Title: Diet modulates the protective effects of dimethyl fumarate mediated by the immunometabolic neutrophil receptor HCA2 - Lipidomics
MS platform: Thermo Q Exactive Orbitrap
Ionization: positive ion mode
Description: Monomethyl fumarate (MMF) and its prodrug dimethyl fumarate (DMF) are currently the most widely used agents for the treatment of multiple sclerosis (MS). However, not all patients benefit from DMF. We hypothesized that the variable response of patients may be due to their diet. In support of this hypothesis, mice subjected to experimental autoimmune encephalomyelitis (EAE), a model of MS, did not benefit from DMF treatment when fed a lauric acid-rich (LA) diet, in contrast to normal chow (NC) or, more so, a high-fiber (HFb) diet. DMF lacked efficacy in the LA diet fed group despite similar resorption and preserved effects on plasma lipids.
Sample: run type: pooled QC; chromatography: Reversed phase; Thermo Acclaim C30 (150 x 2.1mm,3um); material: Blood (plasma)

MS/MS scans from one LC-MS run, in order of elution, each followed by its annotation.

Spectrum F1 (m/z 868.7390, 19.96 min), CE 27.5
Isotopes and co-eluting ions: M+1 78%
67.055 257 C5H7+
69.070 174 C5H9+
71.086 437 C5H11+
79.054 135 C6H7+
81.070 436 C6H9+
83.086 279 C6H11+
85.101 330 C6H13+
91.055 138 C7H7+
93.070 163 C7H9+
95.086 639 C7H11+
97.101 198 C7H13+
107.086 115 C8H11+
109.102 480 C8H13+
119.086 155 C9H11+
121.102 119 C9H13+
123.117 180 C9H15+
131.086 140 C10H11+
133.102 127 C10H13+
211.206 165 C14H27O+
313.274 113 C19H37O3+
523.473 999 C33H63O4+
623.501 132 C41H67O4+
Annotation: Level 3: TG 52:6 | C55H94O6 | [M+NH4]+. Sum composition; the individual chains are not resolved.

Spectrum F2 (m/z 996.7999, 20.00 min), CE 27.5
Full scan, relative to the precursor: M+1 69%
69.070 321 C5H9+
79.054 519 C6H7+
81.070 999 C6H9+
83.086 353 C6H11+
91.055 792 C7H7+
93.070 697 C7H9+
95.086 879 C7H11+
97.101 273 C7H13+
105.070 504 C8H9+
107.086 449 C8H11+
109.102 460 C8H13+
117.070 384 C9H9+
119.086 637 C9H11+
121.102 507 C9H13+
123.117 265 C9H15+
131.086 489 C10H11+
133.102 430 C10H13+
135.118 332 C10H15+
145.102 343 C11H13+
203.181 261 C15H23+
649.522 745 C43H69O4+
651.535 463 C43H71O4+
Annotation: Ion formula probably C65H106NO6+.

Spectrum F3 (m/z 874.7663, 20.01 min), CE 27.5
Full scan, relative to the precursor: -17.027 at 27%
67.055 470 C5H7+
71.086 444 C5H11+
81.070 972 C6H9+
82.073 390
83.086 416 C6H11+
91.948 480
91.955 365
93.070 314 C7H9+
95.086 999 C7H11+
96.089 430
97.101 296 C7H13+
107.086 317 C8H11+
109.102 652 C8H13+
110.105 289
121.102 519 C9H13+
135.117 438 C10H15+
184.075 544 C5H15NO4P+
575.499 398
576.503 414
577.507 643
578.513 579
600.494 323
Annotation: ether phosphatidylcholine; PC O-43:0; C51H104NO7P; [M+H]+.

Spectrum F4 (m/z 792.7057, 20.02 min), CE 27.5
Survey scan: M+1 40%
57.070 574 C4H9+
67.055 405 C5H7+
69.070 394 C5H9+
71.086 455 C5H11+
81.070 728 C6H9+
83.086 560 C6H11+
85.101 284 C6H13+
91.953 720
95.086 999 C7H11+
97.102 314 C7H13+
109.102 668 C8H13+
123.117 388 C9H15+
239.239 232 C16H31O+
493.425 492 C31H57O4+
495.443 813 C31H59O4+
519.442 854 C33H59O4+
521.457 477 C33H61O4+
523.474 504 C33H63O4+
547.472 467 C35H63O4+
549.486 348 C35H65O4+
575.501 493 C37H67O4+
751.130 231
Annotation: triacylglycerol; TG 46:2; C49H90O6; [M+NH4]+.

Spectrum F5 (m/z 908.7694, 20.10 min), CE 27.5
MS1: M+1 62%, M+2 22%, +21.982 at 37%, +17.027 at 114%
67.055 612 C5H7+
69.070 320 C5H9+
71.086 292 C5H11+
79.055 267 C6H7+
81.070 949 C6H9+
83.086 491 C6H11+
85.101 243 C6H13+
91.055 206 C7H7+
91.951 321
93.070 323 C7H9+
95.086 999 C7H11+
97.102 231 C7H13+
105.070 236 C8H9+
109.102 507 C8H13+
117.070 203 C9H9+
119.086 329 C9H11+
121.102 440 C9H13+
123.117 323 C9H15+
131.087 222 C10H11+
133.101 286 C10H13+
135.117 271 C10H15+
561.489 502 C36H65O4+
Annotation: Ion formula probably C58H102NO6+.

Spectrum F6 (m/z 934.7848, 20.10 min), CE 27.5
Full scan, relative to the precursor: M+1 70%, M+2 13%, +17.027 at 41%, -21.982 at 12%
67.055 731 C5H7+
69.070 320 C5H9+
79.055 251 C6H7+
81.070 941 C6H9+
83.086 393 C6H11+
91.055 334 C7H7+
91.950 690
93.070 579 C7H9+
95.086 999 C7H11+
97.102 376 C7H13+
105.071 288 C8H9+
107.086 350 C8H11+
109.102 499 C8H13+
119.086 351 C9H11+
121.102 491 C9H13+
123.117 321 C9H15+
131.086 290 C10H11+
133.102 366 C10H13+
135.117 380 C10H15+
149.133 227 C11H17+
337.274 238 C21H37O3+
587.506 667 C38H67O4+
Annotation: Lipid: TG 57:8 (C60H100O6, [M+NH4]+).

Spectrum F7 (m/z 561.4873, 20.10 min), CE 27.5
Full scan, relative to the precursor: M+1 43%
57.070 668 C4H9+
67.055 518 C5H7+
69.070 381 C5H9+
71.086 470 C5H11+
81.070 999 C6H9+
83.086 419 C6H11+
85.101 293 C6H13+
91.953 536
93.070 226 C7H9+
95.086 990 C7H11+
97.101 221 C7H13+
109.102 592 C8H13+
121.102 250 C9H13+
123.117 407 C9H15+
135.117 149 C10H15+
137.133 244 C10H17+
224.074 102
225.221 173 C15H29O+
263.237 106 C18H31O+
328.175 110
361.734 110
561.491 704 precursor
Annotation: Ion formula C36H65O4+; adduct and structure open.
Candidates for C36H66O5 [M+H-H2O]+, with the chance of each: CCCCCCC(O)CC=CCCCCCCCC(=O)OC(=O)CCCCCCCC=CCC(O)CCCCCC, p=0.04; CCCCCC=CCC(CCCCCCCCC(=O)O)OC(CC=CCCCCC)CCCCCCCCC(=O)O, p=0.04; CCCCCCC(CC=CCCCCCCCC(=O)O)OC(CC=CCCCCCCCC(=O)O)CCCCCC, p=0.04; CCCCCCC(O)CC=CCCCCCCCC(=O)OC(CC=CCCCCCCCC(=O)O)CCCCCC, p=0.03; none of these, p=0.85

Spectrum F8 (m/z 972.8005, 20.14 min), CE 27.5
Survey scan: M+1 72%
69.070 365 C5H9+
79.054 439 C6H7+
81.070 941 C6H9+
83.086 388 C6H11+
91.055 686 C7H7+
93.070 713 C7H9+
95.086 999 C7H11+
97.102 351 C7H13+
105.070 472 C8H9+
107.086 488 C8H11+
109.102 490 C8H13+
117.070 307 C9H9+
119.086 555 C9H11+
121.102 700 C9H13+
131.086 365 C10H11+
133.102 503 C10H13+
135.117 421 C10H15+
145.102 245 C11H13+
203.180 447 C15H23+
339.290 848 C21H39O3+
625.521 363 C41H69O4+
651.536 402 C43H71O4+
Annotation: [M+NH4]+ of TG 60:10, C63H102O6 (rule-based lipid annotation). Only the total of carbons and double bonds is known.
